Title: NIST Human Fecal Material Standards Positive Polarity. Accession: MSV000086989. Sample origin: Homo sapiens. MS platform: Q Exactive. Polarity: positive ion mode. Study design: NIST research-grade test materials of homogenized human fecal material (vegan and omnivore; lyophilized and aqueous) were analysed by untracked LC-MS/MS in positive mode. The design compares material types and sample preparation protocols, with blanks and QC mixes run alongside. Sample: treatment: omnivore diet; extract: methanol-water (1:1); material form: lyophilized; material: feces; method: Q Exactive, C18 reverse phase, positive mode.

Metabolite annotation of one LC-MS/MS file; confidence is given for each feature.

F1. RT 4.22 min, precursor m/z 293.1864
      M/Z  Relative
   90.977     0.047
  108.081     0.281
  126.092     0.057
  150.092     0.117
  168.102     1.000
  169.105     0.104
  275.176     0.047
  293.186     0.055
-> The ion is C16H25N2O3+.
Assigned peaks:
- 293.186: C16H25N2O3+ (precursor)
- 275.176: C16H23N2O2+ (H2O lost)
- 168.102: C9H14NO2+
- 150.092: C9H12NO+
- 126.092: C7H12NO+
- 108.081: C7H10N+

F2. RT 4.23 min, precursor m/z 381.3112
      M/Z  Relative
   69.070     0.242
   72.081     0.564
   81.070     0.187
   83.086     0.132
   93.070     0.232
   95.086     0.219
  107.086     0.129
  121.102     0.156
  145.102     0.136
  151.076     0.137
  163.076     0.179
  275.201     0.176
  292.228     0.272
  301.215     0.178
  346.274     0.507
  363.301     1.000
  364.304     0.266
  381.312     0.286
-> Ion formula probably C22H41N2O3+.
Assigned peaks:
- 381.312: C22H41N2O3+ (precursor)
- 363.301: C22H39N2O2+ (H2O lost)
- 346.274: C22H36NO2+ (H2O + NH3 lost)
- 292.228: C18H30NO2+ (C4H11NO lost)
- 163.076: C10H11O2+
- 151.076: C9H11O2+
- 145.102: C11H13+
- 121.102: C9H13+
- 107.086: C8H11+
- 95.086: C7H11+
- 93.070: C7H9+
- 83.086: C6H11+
- 81.070: C6H9+
- 72.081: C4H10N+
- 69.070: C5H9+

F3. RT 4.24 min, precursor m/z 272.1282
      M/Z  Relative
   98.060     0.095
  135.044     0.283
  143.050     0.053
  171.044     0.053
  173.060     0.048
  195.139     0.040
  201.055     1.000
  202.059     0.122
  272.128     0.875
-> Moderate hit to Piperyline, C1CCN(C(=O)C=CC=Cc2ccc3c(c2)OCO3)C1; C16H17NO3 as [M+H]+. The formula is firmer than the structure.
Assigned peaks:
- 272.128: C16H18NO3+ (precursor)
- 201.055: C12H9O3+ (C4H9N lost)
- 173.060: C11H9O2+ (C5H9NO lost)
- 171.044: C11H7O2+
- 143.050: C10H7O+
- 135.044: C8H7O2+
- 98.060: C5H8NO+

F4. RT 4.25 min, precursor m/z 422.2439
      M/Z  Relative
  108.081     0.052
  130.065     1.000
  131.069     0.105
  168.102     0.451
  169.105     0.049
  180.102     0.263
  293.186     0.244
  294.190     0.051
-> The ion is C25H32N3O3+.
Assigned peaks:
- 293.186: C16H25N2O3+
- 180.102: C10H14NO2+
- 168.102: C9H14NO2+
- 130.065: C9H8N+
- 108.081: C7H10N+

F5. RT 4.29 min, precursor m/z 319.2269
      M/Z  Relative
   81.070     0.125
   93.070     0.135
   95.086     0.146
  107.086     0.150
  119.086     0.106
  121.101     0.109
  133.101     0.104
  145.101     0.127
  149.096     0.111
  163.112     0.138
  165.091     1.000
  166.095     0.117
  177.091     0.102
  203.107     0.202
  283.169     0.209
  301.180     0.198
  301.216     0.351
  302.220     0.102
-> The ion is C20H31O3+.
Assigned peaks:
- 301.216: C20H29O2+ (H2O lost)
- 203.107: C13H15O2+
- 177.091: C11H13O2+
- 165.091: C10H13O2+
- 163.112: C11H15O+
- 149.096: C10H13O+
- 145.101: C11H13+
- 133.101: C10H13+
- 121.101: C9H13+
- 119.086: C9H11+
- 107.086: C8H11+
- 95.086: C7H11+
- 93.070: C7H9+
- 81.070: C6H9+

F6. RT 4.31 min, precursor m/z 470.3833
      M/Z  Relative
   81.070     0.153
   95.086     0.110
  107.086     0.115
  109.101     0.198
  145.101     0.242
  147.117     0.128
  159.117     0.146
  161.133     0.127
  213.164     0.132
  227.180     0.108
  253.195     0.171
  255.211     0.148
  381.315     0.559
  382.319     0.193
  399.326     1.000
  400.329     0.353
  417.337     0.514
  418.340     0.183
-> Ion C27H52NO5+, likely [M+NH4]+ of C27H48O5; structure open.
Candidates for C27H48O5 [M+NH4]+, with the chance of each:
- 5beta-Bufol, CC(CCCC(C)(O)CO)C1CCC2C3C(O)CC4CC(O)CCC4(C)C3CC(O)C12C (14%)
- 5b-Cholestane-3a,7a,12a,24,25-pentol, CC(CCC(O)C(C)(C)O)C1CCC2C3C(O)CC4CC(O)CCC4(C)C3CC(O)C12C (8%)
- 5b-Cholestane-3a,7a,12a,23R,25-pentol, CC(CC(O)CC(C)(C)O)C1CCC2C3C(O)CC4CC(O)CCC4(C)C3CC(O)C12C (5%)
- 5beta-cholestane-3alpha,7alpha,12alpha,24,26-pentol, CC(CO)C(O)CCC(C)C1CCC2C3C(O)CC4CC(O)CCC4(C)C3CC(O)C12C (4%)
- something else (69%)
Assigned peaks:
- 417.337: C27H45O3+ (2 H2O + NH3 lost)
- 399.326: C27H43O2+ (H9NO3 lost)
- 381.315: C27H41O+ (H11NO4 lost)
- 255.211: C19H27+
- 253.195: C19H25+
- 227.180: C17H23+
- 213.164: C16H21+
- 161.133: C12H17+
- 159.117: C12H15+
- 147.117: C11H15+
- 145.101: C11H13+
- 109.101: C8H13+
- 107.086: C8H11+
- 95.086: C7H11+
- 81.070: C6H9+

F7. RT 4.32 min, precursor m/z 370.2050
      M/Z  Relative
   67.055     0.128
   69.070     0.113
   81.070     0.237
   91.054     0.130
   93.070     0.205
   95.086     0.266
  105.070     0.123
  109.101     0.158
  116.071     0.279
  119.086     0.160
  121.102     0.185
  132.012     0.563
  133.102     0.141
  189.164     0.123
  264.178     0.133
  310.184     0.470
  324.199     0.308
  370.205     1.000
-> Ion C19H32NO4S+, likely [M+H]+ of C19H31NO4S; structure open. Likely class: Carboxylic acids and derivatives.
Assigned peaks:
- 370.205: C19H32NO4S+ (precursor)
- 324.199: C18H30NO2S+ (CH2O2 lost)
- 310.184: C17H28NO2S+ (C2H4O2 lost)
- 264.178: C16H26NS+
- 189.164: C14H21+
- 133.102: C10H13+
- 132.012: C4H6NO2S+
- 121.102: C9H13+
- 119.086: C9H11+
- 116.071: C5H10NO2+
- 109.101: C8H13+
- 105.070: C8H9+
- 95.086: C7H11+
- 93.070: C7H9+
- 91.054: C7H7+
- 81.070: C6H9+
- 69.070: C5H9+
- 67.055: C5H7+

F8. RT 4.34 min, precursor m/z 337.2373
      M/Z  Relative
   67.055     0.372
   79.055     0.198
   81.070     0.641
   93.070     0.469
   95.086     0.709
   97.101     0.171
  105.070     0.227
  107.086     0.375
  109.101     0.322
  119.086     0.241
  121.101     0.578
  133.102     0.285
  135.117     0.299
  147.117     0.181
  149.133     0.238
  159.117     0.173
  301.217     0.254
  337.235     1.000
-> No confident match or formula.

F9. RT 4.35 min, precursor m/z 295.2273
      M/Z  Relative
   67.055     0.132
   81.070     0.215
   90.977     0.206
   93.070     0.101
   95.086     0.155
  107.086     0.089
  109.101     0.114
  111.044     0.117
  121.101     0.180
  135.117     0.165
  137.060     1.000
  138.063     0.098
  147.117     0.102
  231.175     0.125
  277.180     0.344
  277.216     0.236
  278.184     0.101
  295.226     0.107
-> The ion is C18H31O3+.
Assigned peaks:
- 295.226: C18H31O3+ (precursor)
- 277.216: C18H29O2+ (H2O lost)
- 231.175: C16H23O+ (C2H8O2 lost)
- 147.117: C11H15+
- 137.060: C8H9O2+
- 135.117: C10H15+
- 121.101: C9H13+
- 111.044: C6H7O2+
- 109.101: C8H13+
- 107.086: C8H11+
- 95.086: C7H11+
- 93.070: C7H9+
- 81.070: C6H9+
- 67.055: C5H7+

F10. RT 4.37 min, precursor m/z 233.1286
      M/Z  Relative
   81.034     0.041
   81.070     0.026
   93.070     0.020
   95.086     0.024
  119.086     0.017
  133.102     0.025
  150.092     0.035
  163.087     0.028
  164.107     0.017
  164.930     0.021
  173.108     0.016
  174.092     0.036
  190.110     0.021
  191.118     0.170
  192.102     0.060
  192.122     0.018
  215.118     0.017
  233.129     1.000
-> The ion is C13H17N2O2+.
Assigned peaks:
- 233.129: C13H17N2O2+ (precursor)
- 215.118: C13H15N2O+ (H2O lost)
- 192.102: C11H14NO2+ (C2H3N lost)
- 191.118: C11H15N2O+ (C2H2O lost)
- 190.110: C11H14N2O+•
- 174.092: C11H12NO+ (C2H5NO lost)
- 173.108: C11H13N2+ (C2H4O2 lost)
- 164.107: C10H14NO+ (C3H3NO lost)
- 163.087: C9H11N2O+ (C4H6O lost)
- 150.092: C9H12NO+ (C4H5NO lost)
- 133.102: C10H13+
- 119.086: C9H11+
- 95.086: C7H11+
- 93.070: C7H9+
- 81.070: C6H9+
- 81.034: C5H5O+

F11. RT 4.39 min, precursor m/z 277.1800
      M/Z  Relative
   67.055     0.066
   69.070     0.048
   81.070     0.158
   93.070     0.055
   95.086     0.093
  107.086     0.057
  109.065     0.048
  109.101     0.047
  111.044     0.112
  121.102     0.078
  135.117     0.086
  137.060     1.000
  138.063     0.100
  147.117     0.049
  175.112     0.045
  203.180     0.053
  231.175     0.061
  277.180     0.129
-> The ion is C17H25O3+.
Assigned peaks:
- 277.180: C17H25O3+ (precursor)
- 231.175: C16H23O+ (CH2O2 lost)
- 203.180: C15H23+ (C2H2O3 lost)
- 175.112: C12H15O+
- 147.117: C11H15+
- 137.060: C8H9O2+
- 135.117: C10H15+
- 121.102: C9H13+
- 111.044: C6H7O2+
- 109.101: C8H13+
- 109.065: C7H9O+
- 107.086: C8H11+
- 95.086: C7H11+
- 93.070: C7H9+
- 81.070: C6H9+
- 69.070: C5H9+
- 67.055: C5H7+

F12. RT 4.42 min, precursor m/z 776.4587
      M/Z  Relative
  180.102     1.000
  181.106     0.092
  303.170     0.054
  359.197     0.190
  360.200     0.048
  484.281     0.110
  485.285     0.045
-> Not annotated.

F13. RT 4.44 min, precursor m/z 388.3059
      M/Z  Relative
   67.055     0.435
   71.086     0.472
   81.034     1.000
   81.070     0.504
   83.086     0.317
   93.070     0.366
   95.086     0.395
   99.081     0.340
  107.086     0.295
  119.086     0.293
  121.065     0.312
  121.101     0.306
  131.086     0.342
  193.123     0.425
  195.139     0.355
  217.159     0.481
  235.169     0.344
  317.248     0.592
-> Ion C21H42NO5+, likely [M+NH4]+ of C21H38O5; structure open. Likely class: Fatty Acyls.
Assigned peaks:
- 317.248: C21H33O2+ (H9NO3 lost)
- 195.139: C12H19O2+
- 193.123: C12H17O2+
- 131.086: C10H11+
- 121.101: C9H13+
- 121.065: C8H9O+
- 119.086: C9H11+
- 107.086: C8H11+
- 99.081: C6H11O+
- 95.086: C7H11+
- 93.070: C7H9+
- 83.086: C6H11+
- 81.070: C6H9+
- 81.034: C5H5O+
- 71.086: C5H11+
- 67.055: C5H7+

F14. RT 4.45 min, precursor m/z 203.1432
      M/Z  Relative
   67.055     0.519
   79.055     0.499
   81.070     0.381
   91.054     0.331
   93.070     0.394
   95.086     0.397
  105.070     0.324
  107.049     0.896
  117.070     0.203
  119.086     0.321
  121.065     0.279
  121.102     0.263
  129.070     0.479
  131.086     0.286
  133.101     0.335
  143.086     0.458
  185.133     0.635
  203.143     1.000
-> The ion is C14H19O+.
Assigned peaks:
- 203.143: C14H19O+ (precursor)
- 185.133: C14H17+ (H2O lost)
- 143.086: C11H11+ (C3H8O lost)
- 133.101: C10H13+ (C4H6O lost)
- 131.086: C10H11+ (C4H8O lost)
- 129.070: C10H9+ (C4H10O lost)
- 121.102: C9H13+ (C5H6O lost)
- 121.065: C8H9O+ (C6H10 lost)
- 119.086: C9H11+ (C5H8O lost)
- 117.070: C9H9+ (C5H10O lost)
- 107.049: C7H7O+ (C7H12 lost)
- 105.070: C8H9+ (C6H10O lost)
- 95.086: C7H11+
- 93.070: C7H9+
- 91.054: C7H7+
- 81.070: C6H9+
- 79.055: C6H7+
- 67.055: C5H7+

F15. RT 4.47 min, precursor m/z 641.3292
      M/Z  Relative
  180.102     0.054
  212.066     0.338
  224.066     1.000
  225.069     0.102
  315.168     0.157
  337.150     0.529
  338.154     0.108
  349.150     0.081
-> Unknown.

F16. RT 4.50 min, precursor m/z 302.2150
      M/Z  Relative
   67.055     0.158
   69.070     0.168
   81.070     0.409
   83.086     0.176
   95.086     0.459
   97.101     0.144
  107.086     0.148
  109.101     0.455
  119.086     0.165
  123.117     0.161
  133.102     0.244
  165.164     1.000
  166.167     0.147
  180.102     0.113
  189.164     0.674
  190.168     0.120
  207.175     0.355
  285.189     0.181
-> Ion formula probably C16H32NO2S+.
Assigned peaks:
- 285.189: C16H29O2S+ (NH3 lost)
- 207.175: C14H23O+ (C2H9NOS lost)
- 189.164: C14H21+
- 165.164: C12H21+
- 133.102: C10H13+
- 123.117: C9H15+
- 119.086: C9H11+
- 109.101: C8H13+
- 107.086: C8H11+
- 97.101: C7H13+
- 95.086: C7H11+
- 83.086: C6H11+
- 81.070: C6H9+
- 69.070: C5H9+
- 67.055: C5H7+

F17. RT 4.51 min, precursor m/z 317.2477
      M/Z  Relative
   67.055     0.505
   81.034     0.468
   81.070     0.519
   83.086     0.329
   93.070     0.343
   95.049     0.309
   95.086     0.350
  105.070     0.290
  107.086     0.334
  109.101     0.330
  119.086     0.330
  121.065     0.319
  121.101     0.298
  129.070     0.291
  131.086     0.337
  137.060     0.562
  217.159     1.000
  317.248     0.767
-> The ion is C21H33O2+.
Assigned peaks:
- 317.248: C21H33O2+ (precursor)
- 217.159: C15H21O+
- 137.060: C8H9O2+
- 131.086: C10H11+
- 129.070: C10H9+
- 121.101: C9H13+
- 121.065: C8H9O+
- 119.086: C9H11+
- 109.101: C8H13+
- 107.086: C8H11+
- 105.070: C8H9+
- 95.086: C7H11+
- 95.049: C6H7O+
- 93.070: C7H9+
- 83.086: C6H11+
- 81.070: C6H9+
- 81.034: C5H5O+
- 67.055: C5H7+

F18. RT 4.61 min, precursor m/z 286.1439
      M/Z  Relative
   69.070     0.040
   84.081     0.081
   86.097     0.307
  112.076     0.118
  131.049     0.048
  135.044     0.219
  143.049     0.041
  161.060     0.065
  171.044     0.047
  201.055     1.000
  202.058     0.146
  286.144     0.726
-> Level 2: Piperine | C17H19NO3 | [M+H]+ | O=C(C=CC=Cc1ccc2c(c1)OCO2)N1CCCCC1.
Assigned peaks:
- 286.144: C17H20NO3+ (precursor)
- 201.055: C12H9O3+ (piece *C(=O)C=CC=Cc1ccc2c(c1)OCO2)
- 171.044: C11H7O2+
- 143.049: C10H7O+
- 135.044: C8H7O2+
- 112.076: C6H10NO+ (piece *C(=O)N1CCCCC1)
- 86.097: C5H12N+ (piece *N1CCCCC1)
- 84.081: C5H10N+ tetrahydropyridinium (piperidine type)
- 69.070: C5H9+

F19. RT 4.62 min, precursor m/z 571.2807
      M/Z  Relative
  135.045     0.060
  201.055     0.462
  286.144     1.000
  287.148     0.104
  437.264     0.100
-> The ion is C34H39N2O6+. Likely class: Benzodioxoles.
Assigned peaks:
- 286.144: C17H20NO3+
- 201.055: C12H9O3+
- 135.045: C8H7O2+

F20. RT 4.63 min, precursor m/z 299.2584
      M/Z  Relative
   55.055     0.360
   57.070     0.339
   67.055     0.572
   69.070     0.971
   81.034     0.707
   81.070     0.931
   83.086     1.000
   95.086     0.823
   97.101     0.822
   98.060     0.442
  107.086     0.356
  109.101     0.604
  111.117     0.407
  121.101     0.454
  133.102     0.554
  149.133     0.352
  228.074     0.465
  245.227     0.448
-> The ion is C18H35O3+.
Assigned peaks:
- 245.227: C18H29+ (3 H2O lost)
- 149.133: C11H17+
- 133.102: C10H13+
- 121.101: C9H13+
- 111.117: C8H15+
- 109.101: C8H13+
- 107.086: C8H11+
- 97.101: C7H13+
- 95.086: C7H11+
- 83.086: C6H11+
- 81.070: C6H9+
- 81.034: C5H5O+
- 69.070: C5H9+
- 67.055: C5H7+
- 57.070: C4H9+
- 55.055: C4H7+

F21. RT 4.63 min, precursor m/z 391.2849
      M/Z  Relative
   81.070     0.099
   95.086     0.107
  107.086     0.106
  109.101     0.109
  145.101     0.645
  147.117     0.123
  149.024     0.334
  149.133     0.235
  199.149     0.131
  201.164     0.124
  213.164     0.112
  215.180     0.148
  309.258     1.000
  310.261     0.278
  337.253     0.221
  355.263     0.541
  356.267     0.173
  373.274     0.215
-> [M+H]+ of 12-Ketolithocholic acid (C24H38O4); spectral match. CC(CCC(=O)O)C1CCC2C3CCC4CC(O)CCC4(C)C3CC(=O)C12C A positional isomer or stereoisomer could give the same spectrum.
Assigned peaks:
- 373.274: C24H37O3+ (H2O lost)
- 355.263: C24H35O2+ (2 H2O lost)
- 337.253: C24H33O+ (3 H2O lost)
- 309.258: C23H33+ (CH6O4 lost)
- 215.180: C16H23+
- 213.164: C16H21+
- 201.164: C15H21+
- 199.149: C15H19+
- 149.133: C11H17+
- 147.117: C11H15+
- 145.101: C11H13+
- 109.101: C8H13+
- 107.086: C8H11+
- 95.086: C7H11+
- 81.070: C6H9+

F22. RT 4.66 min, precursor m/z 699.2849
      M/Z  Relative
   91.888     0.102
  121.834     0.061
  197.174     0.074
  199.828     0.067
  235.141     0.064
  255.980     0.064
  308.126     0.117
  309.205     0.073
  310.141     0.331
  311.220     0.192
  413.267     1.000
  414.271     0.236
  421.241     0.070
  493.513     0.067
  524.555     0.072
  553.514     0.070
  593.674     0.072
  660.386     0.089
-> No annotation.

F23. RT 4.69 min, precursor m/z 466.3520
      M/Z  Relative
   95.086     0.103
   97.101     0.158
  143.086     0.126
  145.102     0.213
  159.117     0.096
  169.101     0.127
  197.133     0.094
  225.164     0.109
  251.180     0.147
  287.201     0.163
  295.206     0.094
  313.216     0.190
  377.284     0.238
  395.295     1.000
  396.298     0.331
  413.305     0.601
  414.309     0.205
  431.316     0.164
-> Ion C27H48NO5+, likely [M+NH4]+ of C27H44O5; structure open. Likely class: Steroids and steroid derivatives.
Candidates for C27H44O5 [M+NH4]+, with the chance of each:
- 3alpha,12alpha-Dihydroxy-7-oxo-5beta-cholestan-26-oic acid, CC(CCCC(C)C1CCC2C3C(=O)CC4CC(O)CCC4(C)C3CC(O)C12C)C(=O)O (15%)
- CC1(C)CCC(C(C)(O)C2CCC3(O)C4=CCC5CC(O)C(O)CC5(C)C4CCC23C)O1 (4%)
- something else (81%)
Assigned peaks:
- 431.316: C27H43O4+ (H2O + NH3 lost)
- 413.305: C27H41O3+ (2 H2O + NH3 lost)
- 395.295: C27H39O2+ (H9NO3 lost)
- 377.284: C27H37O+ (H11NO4 lost)
- 251.180: C19H23+
- 225.164: C17H21+
- 197.133: C15H17+
- 169.101: C13H13+
- 159.117: C12H15+
- 145.102: C11H13+
- 143.086: C11H11+
- 97.101: C7H13+
- 95.086: C7H11+

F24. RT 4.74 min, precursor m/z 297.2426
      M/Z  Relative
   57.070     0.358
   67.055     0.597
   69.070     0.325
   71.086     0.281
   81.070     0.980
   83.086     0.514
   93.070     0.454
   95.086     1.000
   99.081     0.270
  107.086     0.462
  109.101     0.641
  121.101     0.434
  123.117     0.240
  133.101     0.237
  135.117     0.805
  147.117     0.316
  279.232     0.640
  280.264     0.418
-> The ion is C18H33O3+.
Assigned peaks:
- 279.232: C18H31O2+ (H2O lost)
- 147.117: C11H15+
- 135.117: C10H15+
- 133.101: C10H13+
- 123.117: C9H15+
- 121.101: C9H13+
- 109.101: C8H13+
- 107.086: C8H11+
- 99.081: C6H11O+
- 95.086: C7H11+
- 93.070: C7H9+
- 83.086: C6H11+
- 81.070: C6H9+
- 71.086: C5H11+
- 69.070: C5H9+
- 67.055: C5H7+
- 57.070: C4H9+

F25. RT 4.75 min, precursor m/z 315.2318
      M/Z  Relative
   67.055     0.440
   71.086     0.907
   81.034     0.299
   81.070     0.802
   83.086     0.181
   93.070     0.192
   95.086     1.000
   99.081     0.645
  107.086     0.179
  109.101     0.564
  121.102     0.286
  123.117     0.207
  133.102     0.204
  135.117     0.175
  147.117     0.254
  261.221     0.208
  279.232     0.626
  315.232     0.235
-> The ion is C21H31O2+.
Assigned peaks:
- 315.232: C21H31O2+ (precursor)
- 261.221: C18H29O+ (C3H2O lost)
- 147.117: C11H15+
- 135.117: C10H15+
- 133.102: C10H13+
- 123.117: C9H15+
- 121.102: C9H13+
- 109.101: C8H13+
- 107.086: C8H11+
- 99.081: C6H11O+
- 95.086: C7H11+
- 93.070: C7H9+
- 83.086: C6H11+
- 81.070: C6H9+
- 81.034: C5H5O+
- 71.086: C5H11+
- 67.055: C5H7+

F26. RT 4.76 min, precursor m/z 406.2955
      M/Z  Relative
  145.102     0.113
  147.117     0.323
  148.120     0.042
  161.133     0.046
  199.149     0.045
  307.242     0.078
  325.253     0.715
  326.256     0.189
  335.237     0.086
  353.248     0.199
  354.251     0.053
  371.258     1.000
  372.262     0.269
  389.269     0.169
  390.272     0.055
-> The ion is C24H40NO4+. Likely class: Steroids and steroid derivatives.
Assigned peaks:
- 389.269: C24H37O4+ (NH3 lost)
- 371.258: C24H35O3+ (H2O + NH3 lost)
- 353.248: C24H33O2+ (2 H2O + NH3 lost)
- 335.237: C24H31O+ (H9NO3 lost)
- 325.253: C23H33O+ (CH7NO3 lost)
- 307.242: C23H31+ (CH9NO4 lost)
- 199.149: C15H19+
- 161.133: C12H17+
- 147.117: C11H15+
- 145.102: C11H13+

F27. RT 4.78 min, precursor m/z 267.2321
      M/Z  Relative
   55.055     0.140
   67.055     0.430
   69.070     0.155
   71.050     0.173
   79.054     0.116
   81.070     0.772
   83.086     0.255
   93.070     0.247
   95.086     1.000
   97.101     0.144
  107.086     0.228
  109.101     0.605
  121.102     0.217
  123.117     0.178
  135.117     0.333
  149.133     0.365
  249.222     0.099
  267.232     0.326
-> The ion is C17H31O2+.
Assigned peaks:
- 267.232: C17H31O2+ (precursor)
- 249.222: C17H29O+ (H2O lost)
- 149.133: C11H17+
- 135.117: C10H15+
- 123.117: C9H15+
- 121.102: C9H13+
- 109.101: C8H13+
- 107.086: C8H11+
- 97.101: C7H13+
- 95.086: C7H11+
- 93.070: C7H9+
- 83.086: C6H11+
- 81.070: C6H9+
- 79.054: C6H7+
- 71.050: C4H7O+
- 69.070: C5H9+
- 67.055: C5H7+
- 55.055: C4H7+

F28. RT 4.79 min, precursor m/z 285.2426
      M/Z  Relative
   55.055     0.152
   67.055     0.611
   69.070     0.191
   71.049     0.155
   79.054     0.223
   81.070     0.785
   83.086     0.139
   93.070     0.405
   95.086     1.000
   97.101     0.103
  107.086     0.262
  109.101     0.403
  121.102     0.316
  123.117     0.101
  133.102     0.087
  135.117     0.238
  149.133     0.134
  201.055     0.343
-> The ion is C17H33O3+.
Assigned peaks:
- 149.133: C11H17+
- 135.117: C10H15+
- 133.102: C10H13+
- 123.117: C9H15+
- 121.102: C9H13+
- 109.101: C8H13+
- 107.086: C8H11+
- 97.101: C7H13+
- 95.086: C7H11+
- 93.070: C7H9+
- 83.086: C6H11+
- 81.070: C6H9+
- 79.054: C6H7+
- 71.049: C4H7O+
- 69.070: C5H9+
- 67.055: C5H7+
- 55.055: C4H7+

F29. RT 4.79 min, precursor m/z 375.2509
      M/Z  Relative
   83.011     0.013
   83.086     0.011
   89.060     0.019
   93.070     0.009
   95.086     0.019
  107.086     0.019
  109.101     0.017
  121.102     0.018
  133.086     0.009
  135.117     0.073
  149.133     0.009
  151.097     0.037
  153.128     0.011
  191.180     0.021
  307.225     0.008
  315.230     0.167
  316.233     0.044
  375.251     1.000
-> Ion C21H36NaO4+, likely [M+Na]+ of C21H36O4; structure open.
Assigned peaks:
- 375.251: C21H36NaO4+ (precursor)
- 315.230: C19H32NaO2+ (C2H4O2 lost)
- 307.225: C17H32NaO3+ (C4H4O lost)
- 191.180: C14H23+
- 153.128: C10H17O+
- 151.097: C6H15O4+
- 149.133: C11H17+
- 135.117: C10H15+
- 121.102: C9H13+
- 109.101: C8H13+
- 107.086: C8H11+
- 95.086: C7H11+
- 93.070: C7H9+
- 83.086: C6H11+
- 83.011: C2H4NaO2+
